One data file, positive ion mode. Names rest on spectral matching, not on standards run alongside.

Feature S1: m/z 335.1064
91.054 11 C7H7+ benzyl/tropylium
116.071 6 C5H10NO2+
160.043 5 C6H10NO2S+
171.059 4 C7H11N2OS+
178.054 4
189.069 3
202.032 4
203.082 3 C11H11N2O2+
204.033 7
217.064 100 C8H13N2O3S+
220.043 32 C11H10NO2S+
222.044 8
271.090 3 C15H15N2OS+ (loss of CH2O2 + H2O)
317.095 11 C16H17N2O3S+ (loss of H2O)
What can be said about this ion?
Penicillin G, C16H18N2O4S, [M+H]+, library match (level 2). SMILES C1(C)(C)SC2C(N=C(O)Cc3ccccc3)C(=O)N2C1C(=O)O. Observed at 3.9 min.

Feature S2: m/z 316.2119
102.091 52 C5H12NO+
115.039 2 C5H7O3+
123.117 14 C9H15+
128.107 2
133.050 1
176.092 2
184.170 2 C11H22NO+
216.123 5 C10H18NO4+
255.159 1
316.212 100 precursor
What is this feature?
Likely formula C16H29NO5 ([M+H]+, ion C16H30NO5+). Likely class: Fatty Acyls. Observed at 4.7 min.
Candidates for C16H29NO5 [M+H]+, with the chance of each: COC(=O)CCC(=O)OCCN1C(C)(C)CC(O)CC1(C)C, p=0.11; CC1(C)CC(OC(=O)CCCC(=O)O)CC(C)(C)N1CCO (in silico), p=0.03; COC(=O)CCC(=O)OC1CC(C)(C)N(CCO)C(C)(C)C1 (in silico), p=0.03; none of these, p=0.83

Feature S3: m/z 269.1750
95.085 31 C7H11+
109.101 45 C8H13+
123.117 36 C9H15+
137.096 21 C9H13O+
139.076 26 C8H11O2+
153.091 40 C9H13O2+
163.148 49 C12H19+
165.164 100 C12H21+
181.086 30 C10H13O3+ (loss of C5H12O)
205.159 36 C14H21O+ (loss of CH2O2 + H2O)
209.154 87 C13H21O2+ (loss of C2H4O2)
233.154 37 C15H21O2+ (loss of 2 H2O)
251.164 46 C15H23O3+ (loss of H2O)
269.173 100 precursor
Identity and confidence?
Composition C15H25O4+; not identified further. Observed at 4.8 min.

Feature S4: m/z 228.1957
95.085 50 C7H11+
97.101 18 C7H13+
109.101 49 C8H13+
119.086 10 C9H11+
133.101 18 C10H13+ (loss of C3H13NO2)
137.096 12
147.117 11 C11H15+ (loss of C2H11NO2)
149.132 9 C11H17+ (loss of C2H9NO2)
151.148 13 C11H19+ (loss of C2H7NO2)
175.148 100 C13H19+ (loss of 2 H2O + NH3)
193.159 53 C13H21O+ (loss of H2O + NH3)
210.185 75 C13H24NO+ (loss of H2O)
211.169 27 C13H23O2+ (loss of NH3)
228.196 78 precursor
What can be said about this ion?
Composition C13H26NO2+; not identified further. Observed at 5.0 min.

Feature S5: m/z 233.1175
111.044 11 C6H7O2+
135.080 12 C9H11O+ (loss of C5H6O2)
149.060 30 C9H9O2+ (loss of C5H8O)
159.081 9 C11H11O+ (loss of C3H6O2)
161.096 4
173.097 4 C12H13O+ (loss of C2H4O2)
177.091 7 C11H13O2+ (loss of C3H4O)
187.074 5 C12H11O2+ (loss of C2H6O)
187.112 100 C13H15O+ (loss of CH2O2)
191.107 15 C12H15O2+ (loss of C2H2O)
205.086 6 C12H13O3+ (loss of C2H4)
205.122 33 C13H17O2+ (loss of CO)
215.107 49 C14H15O2+ (loss of H2O)
233.117 83 precursor
Annotation?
Likely formula C14H16O3 ([M+H]+, ion C14H17O3+). Observed at 5.5 min.

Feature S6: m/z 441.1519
119.049 10 C8H7O+
123.042 1 C5H8NaO2+
128.954 1
129.054 1 C6H9O3+
181.084 1 C8H14NaO3+
195.099 1 C9H16NaO3+
235.129 1
283.119 1
287.091 1 C16H15O5+
305.099 15 C14H18NaO6+
309.167 1
353.196 1
423.141 1 C22H24NaO7+ (loss of H2O)
441.152 100 precursor
Annotation?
Likely formula C22H26O8 ([M+Na]+, ion C22H26NaO8+). Likely class: Benzene and substituted derivatives. Observed at 5.9 min.
Candidates for C22H26O8 [M+Na]+, with the chance of each: Cc1ccc(C(=O)OCC(O)C(O)C(O)C(O)COC(=O)c2ccc(C)cc2)cc1 (in silico), p=0.13; O=C(Cc1ccccc1)OCC(O)C(O)C(O)C(O)COC(=O)Cc1ccccc1, p=0.03; none of these, p=0.84

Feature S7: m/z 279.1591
109.100 9 C8H13+
113.059 7 C6H9O2+
121.101 8 C9H13+
123.081 13 C8H11O+
125.095 7 C8H13O+
135.080 10 C9H11O+
149.023 41 C8H5O3+
149.059 71 C9H9O2+
163.112 10 C11H15O+
179.070 9 C10H11O3+
221.152 11
261.148 19 C16H21O3+ (loss of H2O)
261.184 13
279.157 100 precursor
Identity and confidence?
Likely formula C16H22O4 ([M+H]+, ion C16H23O4+). Observed at 6.0 min.
Candidates for C16H22O4 [M+H]+, with the chance of each: Dibutyl phthalate, CCCCOC(=O)c1ccccc1C(=O)OCCCC, p=0.17; none of these, p=0.83

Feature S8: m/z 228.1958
95.085 51 C7H11+
97.101 18 C7H13+
109.101 50 C8H13+
119.085 13 C9H11+
123.117 8 C9H15+
133.101 19 C10H13+ (loss of C3H13NO2)
137.096 11
147.117 11 C11H15+ (loss of C2H11NO2)
151.148 15 C11H19+ (loss of C2H7NO2)
175.148 100 C13H19+ (loss of 2 H2O + NH3)
193.159 60 C13H21O+ (loss of H2O + NH3)
210.185 75 C13H24NO+ (loss of H2O)
211.169 29 C13H23O2+ (loss of NH3)
228.196 70 precursor
What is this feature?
Composition C13H26NO2+; not identified further. Likely class: Fatty Acyls. Observed at 6.0 min.

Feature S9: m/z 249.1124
99.044 7 C5H7O2+
121.028 8 C7H5O2+
135.080 5 C9H11O+
147.044 1
147.081 2
149.060 100 C9H9O2+
161.096 1
175.076 33 C11H11O2+ (loss of C3H6O2)
175.112 14 C12H15O+ (loss of C2H2O3)
189.091 11 C12H13O2+ (loss of C2H4O2)
203.107 25 C13H15O2+ (loss of CH2O2)
221.117 18 C13H17O3+ (loss of CO)
231.102 8 C14H15O3+ (loss of H2O)
249.112 21 precursor
Best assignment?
Composition C14H17O4+; not identified further. Observed at 6.5 min.

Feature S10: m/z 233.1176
111.044 9 C6H7O2+
135.080 3 C9H11O+ (loss of C5H6O2)
149.060 7 C9H9O2+ (loss of C5H8O)
159.081 8 C11H11O+ (loss of C3H6O2)
161.096 3 C11H13O+ (loss of C3H4O2)
173.096 4 C12H13O+ (loss of C2H4O2)
177.091 2 C11H13O2+ (loss of C3H4O)
187.075 3 C12H11O2+ (loss of C2H6O)
187.112 16 C13H15O+ (loss of CH2O2)
191.107 4 C12H15O2+ (loss of C2H2O)
205.086 5 C12H13O3+ (loss of C2H4)
205.122 9 C13H17O2+ (loss of CO)
215.107 47 C14H15O2+ (loss of H2O)
233.118 100 precursor
What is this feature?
Composition C14H17O3+; not identified further. Observed at 6.6 min.

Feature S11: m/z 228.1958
95.085 50 C7H11+
97.101 18 C7H13+
109.101 47 C8H13+
119.086 13 C9H11+
133.101 17 C10H13+ (loss of C3H13NO2)
137.096 10
147.117 9 C11H15+ (loss of C2H11NO2)
149.132 8 C11H17+ (loss of C2H9NO2)
151.148 14 C11H19+ (loss of C2H7NO2)
175.148 100 C13H19+ (loss of 2 H2O + NH3)
193.159 58 C13H21O+ (loss of H2O + NH3)
210.185 65 C13H24NO+ (loss of H2O)
211.169 26 C13H23O2+ (loss of NH3)
228.196 62 precursor
Annotation?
Composition C13H26NO2+; not identified further. Observed at 7.2 min.

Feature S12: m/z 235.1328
95.049 5 C6H7O+
113.060 100 C6H9O2+
128.953 3
135.080 5 C9H11O+
149.060 6 C9H9O2+ (loss of C5H10O)
161.096 3
165.091 3
167.070 16 C9H11O3+ (loss of C5H8)
175.112 6 C12H15O+ (loss of C2H4O2)
179.107 2
189.128 6 C13H17O+ (loss of CH2O2)
191.070 2
217.122 8 C14H17O2+ (loss of H2O)
235.133 26 precursor
What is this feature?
Composition C14H19O3+; not identified further. Observed at 7.2 min.

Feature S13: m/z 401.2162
101.060 14 C5H9O2+
111.044 49 C6H7O2+
119.049 1
129.055 51 C6H9O3+
147.065 7 C6H11O4+
183.102 38 C10H15O3+
201.112 100 C10H17O4+
255.159 8 C14H23O4+
273.170 1
311.149 2
329.160 2
401.219 4 precursor
What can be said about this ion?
Composition C20H33O8+; not identified further. Likely class: Carboxylic acids and derivatives. Observed at 7.6 min.

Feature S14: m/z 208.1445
124.087 1 C6H10N3+ (loss of C5H8O)
125.071 7 C6H9N2O+ (loss of C5H9N)
126.055 1
135.117 1 C10H15+ (loss of CH3N3O)
150.099 1
188.186 1
190.134 1 C11H16N3+ (loss of H2O)
191.119 1 C11H15N2O+ (loss of NH3)
208.144 100 precursor
Which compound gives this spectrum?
Best ion formula, uncertain: C11H18N3O+. Observed at 7.9 min.

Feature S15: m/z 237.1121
116.968 12
119.049 4 C8H7O+
137.060 8 C8H9O2+
139.039 4 C7H7O3+ (loss of C6H10O)
149.060 9 C9H9O2+ (loss of C4H8O2)
163.039 6 C9H7O3+ (loss of C4H10O)
167.070 4 C9H11O3+ (loss of C4H6O)
181.050 44 C9H9O4+ (loss of C4H8)
191.071 12 C11H11O3+ (loss of C2H6O)
193.086 20 C11H13O3+ (loss of C2H4O)
195.036 6
209.081 100 C11H13O4+ (loss of C2H4)
219.101 3
237.112 15 precursor
What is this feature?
Likely formula C13H16O4 ([M+H]+, ion C13H17O4+). Observed at 8.0 min.

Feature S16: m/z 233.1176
107.049 2 C7H7O+
135.080 17 C9H11O+ (loss of C5H6O2)
149.060 16 C9H9O2+ (loss of C5H8O)
149.096 2 C10H13O+ (loss of C4H4O2)
159.081 2 C11H11O+ (loss of C3H6O2)
161.096 2 C11H13O+ (loss of C3H4O2)
163.075 3 C10H11O2+ (loss of C4H6O)
177.091 6 C11H13O2+ (loss of C3H4O)
187.112 3 C13H15O+ (loss of CH2O2)
191.107 12 C12H15O2+ (loss of C2H2O)
205.086 4 C12H13O3+ (loss of C2H4)
205.122 23 C13H17O2+ (loss of CO)
215.143 5
233.117 100 precursor
Annotation?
Composition C14H17O3+; not identified further. Observed at 8.5 min.

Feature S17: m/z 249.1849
109.101 6 C8H13+
127.075 7 C7H11O2+
135.080 23 C9H11O+
147.081 4 C10H11O+
149.060 4 C9H9O2+
149.096 10 C10H13O+
151.075 14 C9H11O2+ (loss of C7H14)
163.112 5 C11H15O+ (loss of C5H10O)
175.112 19 C12H15O+ (loss of C4H10O)
189.128 5 C13H17O+ (loss of C3H8O)
193.122 14 C12H17O2+ (loss of C4H8)
231.138 6
231.174 9 C16H23O+ (loss of H2O)
249.185 100 precursor
What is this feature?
Composition C16H25O2+; not identified further. Observed at 8.6 min.

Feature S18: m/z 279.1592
109.101 16 C8H13+
121.101 10 C9H13+
125.097 11 C8H13O+
137.096 15 C9H13O+
149.023 80 C8H5O3+
149.060 32 C9H9O2+
163.112 10 C11H15O+
219.138 12 C14H19O2+ (loss of C2H4O2)
221.154 13 C14H21O2+ (loss of C2H2O2)
243.210 11
247.132 22 C15H19O3+ (loss of CH4O)
261.184 30
261.220 13
279.157 100 precursor
Annotation?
Composition C16H23O4+; not identified further. Likely class: Benzene and substituted derivatives. Observed at 9.0 min.

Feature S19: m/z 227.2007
95.085 28 C7H11+
107.085 12 C8H11+
109.101 39 C8H13+
121.101 27 C9H13+
123.117 23 C9H15+
128.954 16
135.117 25
149.133 26 C11H17+ (loss of C3H10O2)
151.148 62 C11H19+ (loss of C3H8O2)
181.159 8 C12H21O+ (loss of C2H6O)
186.912 8
191.180 51 C14H23+ (loss of 2 H2O)
199.102 28
227.201 100 precursor
Which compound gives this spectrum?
Likely formula C14H26O2 ([M+H]+, ion C14H27O2+). Observed at 9.3 min.

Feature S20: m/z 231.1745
107.049 1
109.028 1
109.101 5 C8H13+
133.065 3 C9H9O+ (loss of C7H14)
135.080 11 C9H11O+ (loss of C7H12)
147.081 5 C10H11O+ (loss of C6H12)
149.060 1
149.096 5 C10H13O+ (loss of C6H10)
161.096 9 C11H13O+ (loss of C5H10)
175.112 24 C12H15O+ (loss of C4H8)
189.128 9 C13H17O+ (loss of C3H6)
203.107 2
203.143 5 C14H19O+ (loss of C2H4)
231.174 100 precursor
What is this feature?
Composition C16H23O+; not identified further. Observed at 9.6 min.

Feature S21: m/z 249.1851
109.101 7 C8H13+
135.081 26 C9H11O+
147.081 4 C10H11O+
149.096 11 C10H13O+
151.075 15 C9H11O2+ (loss of C7H14)
163.112 5 C11H15O+ (loss of C5H10O)
165.091 3 C10H13O2+ (loss of C6H12)
175.112 20 C12H15O+ (loss of C4H10O)
177.128 3 C12H17O+ (loss of C4H8O)
179.107 7 C11H15O2+ (loss of C5H10)
189.128 4 C13H17O+ (loss of C3H8O)
193.122 12 C12H17O2+ (loss of C4H8)
231.175 9 C16H23O+ (loss of H2O)
249.185 100 precursor
What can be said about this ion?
Composition C16H25O2+; not identified further. Observed at 9.7 min.

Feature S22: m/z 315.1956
91.054 2
105.033 2
117.070 3
147.081 3 C10H11O+
149.060 3
187.112 100 C13H15O+
199.112 8 C14H15O+
213.127 5 C15H17O+
227.143 8 C16H19O+ (loss of C4H8O2)
257.888 2
269.190 13 C19H25O+ (loss of CH2O2)
273.147 3 C17H21O3+ (loss of C3H6)
297.127 4
315.195 76 precursor
What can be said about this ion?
Neutral formula C20H26O3 ([M+H]+); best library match 1,4a-dimethyl-9-oxo-7-propan-2-yl-3,4,10,10a-tetrahydro-2H-phenanthrene-1-carboxylic acid, SMILES CC(C)c1ccc2c(c1)C(=O)CC1C(C)(C(=O)O)CCCC21C. Observed at 10.2 min.

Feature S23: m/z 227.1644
95.085 100 C7H11+
100.112 51
105.033 75 C7H5O+
109.101 84 C8H13+
121.101 38 C9H13+
123.116 40 C9H15+
128.953 57
129.070 70 C10H9+ (loss of C3H14O3)
153.093 33
168.157 33
186.913 40
199.075 38
199.112 44
200.107 56
What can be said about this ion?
Composition C13H23O3+; not identified further. Observed at 10.3 min.

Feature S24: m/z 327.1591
91.054 3
98.984 4
105.033 39 C7H5O+
149.060 4 C9H9O2+
167.085 3
171.044 16 C11H7O2+
177.055 7 C10H9O3+
177.091 3
205.086 100 C12H13O3+
231.081 3
249.091 69 C17H13O2+ (loss of C3H10O2)
263.108 1
281.115 4
309.149 77 C20H21O3+ (loss of H2O)
Identity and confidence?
Composition C20H23O4+; not identified further. Observed at 10.4 min.

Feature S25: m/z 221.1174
119.049 1
125.060 1 C7H9O2+ (loss of C6H8O)
133.101 1 C10H13+ (loss of C3H4O3)
137.060 7 C8H9O2+ (loss of C5H8O)
151.076 1
151.112 2 C10H15O+ (loss of C3H2O2)
165.055 14 C9H9O3+ (loss of C4H8)
175.112 2 C12H15O+ (loss of CH2O2)
179.107 1
193.123 17 C12H17O2+ (loss of CO)
203.107 1
221.117 100 precursor
Identity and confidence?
Composition C13H17O3+; not identified further. Observed at 10.7 min.

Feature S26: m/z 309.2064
115.039 29 C5H7O3+
133.101 3
161.096 3
165.055 9 C9H9O3+
175.112 5 C12H15O+
179.107 3
193.123 12 C12H17O2+
197.081 5 C10H13O4+
203.107 5
221.118 100 C13H17O3+ (loss of C5H12O)
253.144 96 C14H21O4+ (loss of C4H8)
277.180 6 C17H25O3+ (loss of CH4O)
281.117 5
309.206 32 precursor
What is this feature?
Composition C18H29O4+; not identified further. Observed at 11.1 min.

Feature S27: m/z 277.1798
137.060 1
149.060 1
155.107 3
165.055 16 C9H9O3+
193.122 5 C12H17O2+ (loss of C5H8O)
221.117 100 C13H17O3+ (loss of C4H8)
249.185 2
277.180 90 precursor
Annotation?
Composition C17H25O3+; not identified further. Observed at 11.2 min.

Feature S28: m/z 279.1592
109.101 30 C8H13+
121.101 19 C9H13+
123.117 21 C9H15+
137.096 100 C9H13O+
139.112 38 C9H15O+
149.023 37 C8H5O3+
151.112 35 C10H15O+
151.148 20 C11H19+
177.127 20 C12H17O+
193.159 38 C13H21O+ (loss of C3H2O3)
219.175 32
221.190 24
243.211 20
261.221 98
What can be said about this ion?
Likely formula C16H22O4 ([M+H]+, ion C16H23O4+). Observed at 11.2 min.
Candidates for C16H22O4 [M+H]+, with the chance of each: Dibutyl phthalate, CCCCOC(=O)c1ccccc1C(=O)OCCCC, p=0.11; Diisobutyl phthalate, CC(C)COC(=O)c1ccccc1C(=O)OCC(C)C, p=0.03; none of these, p=0.86

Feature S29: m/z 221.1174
137.060 2 C8H9O2+ (loss of C5H8O)
151.076 1
161.096 2 C11H13O+ (loss of C2H4O2)
163.112 1
165.055 29 C9H9O3+ (loss of C4H8)
165.091 3 C10H13O2+ (loss of C3H4O)
175.112 3 C12H15O+ (loss of CH2O2)
175.148 1
179.107 19 C11H15O2+ (loss of C2H2O)
193.123 3 C12H17O2+ (loss of CO)
203.107 2 C13H15O2+ (loss of H2O)
203.143 1
221.118 100 precursor
Which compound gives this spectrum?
Composition C13H17O3+; not identified further. Observed at 11.8 min.

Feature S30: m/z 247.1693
125.096 3 C8H13O+
135.080 1
149.060 6 C9H9O2+ (loss of C7H14)
149.096 3 C10H13O+ (loss of C6H10O)
163.076 2
173.096 2 C12H13O+ (loss of C4H10O)
175.112 3 C12H15O+ (loss of C4H8O)
177.091 44 C11H13O2+ (loss of C5H10)
187.112 1
191.107 9 C12H15O2+ (loss of C4H8)
201.127 4 C14H17O+ (loss of C2H6O)
203.143 5 C14H19O+ (loss of C2H4O)
229.159 14 C16H21O+ (loss of H2O)
247.169 100 precursor
Which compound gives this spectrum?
Composition C16H23O2+; not identified further. Observed at 12.3 min.

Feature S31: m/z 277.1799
135.081 5 C9H11O+
149.060 10 C9H9O2+
151.076 2 C9H11O2+
155.107 16 C9H15O2+
159.117 3 C12H15+
161.096 3 C11H13O+
165.091 16 C10H13O2+
183.117 2 C14H15+ (loss of C3H10O3)
191.070 2 C11H11O3+ (loss of C6H14)
219.137 2 C14H19O2+ (loss of C3H6O)
221.117 10 C13H17O3+ (loss of C4H8)
235.169 9 C15H23O2+ (loss of C2H2O)
259.169 14 C17H23O2+ (loss of H2O)
277.180 100 precursor
Annotation?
Composition C17H25O3+; not identified further. Observed at 12.3 min.

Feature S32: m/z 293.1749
109.101 20 C8H13+
121.029 2
123.116 2
127.111 2
128.954 11
149.060 63 C9H9O2+
233.153 3 C15H21O2+ (loss of C2H4O2)
234.917 2
237.113 3
249.234 7
250.187 2
275.202 3
275.239 2
293.174 100 precursor
Identity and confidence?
Composition C17H25O4+; not identified further. Observed at 12.4 min.

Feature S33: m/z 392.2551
207.113 6 C11H15N2O2+
224.139 3
290.185 2
306.183 2
307.185 5
308.197 100 C16H26N3O3+ (loss of C5H8O)
374.244 39 C21H32N3O3+ (loss of H2O)
392.254 19 precursor
What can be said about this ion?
Likely formula C21H33N3O4 ([M+H]+, ion C21H34N3O4+). Likely class: Benzene and substituted derivatives. Observed at 12.5 min.
Candidates for C21H33N3O4 [M+H]+, with the chance of each: CC(C)(C)C(=O)Nc1cc(NC(=O)C(C)(C)C)c(O)c(NC(=O)C(C)(C)C)c1 (in silico), p=0.04; CC(C)CC(=O)Nc1cc(NC(=O)CC(C)C)c(O)c(NC(=O)CC(C)C)c1 (in silico), p=0.04; CCCCC(=O)Nc1cc(NC(=O)CCCC)c(O)c(NC(=O)CCCC)c1 (in silico), p=0.03; none of these, p=0.89

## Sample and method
Species: Homo sapiens
MS platform: LTQ Orbitrap Velos
Study design: Primary human lung fibroblasts were infected with recombinant MERS coronavirus (icMERS-CoV) or mock-infected, and cells were collected over a 0 to 48 h time course for lipidomics. The design compares infected with time-matched mock cells, with five replicates per condition.
Material: primary lung fibroblasts
Method: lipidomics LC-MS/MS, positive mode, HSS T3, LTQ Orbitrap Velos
Treatment: mock infection (no virus)
Time: 36 h
Dataset: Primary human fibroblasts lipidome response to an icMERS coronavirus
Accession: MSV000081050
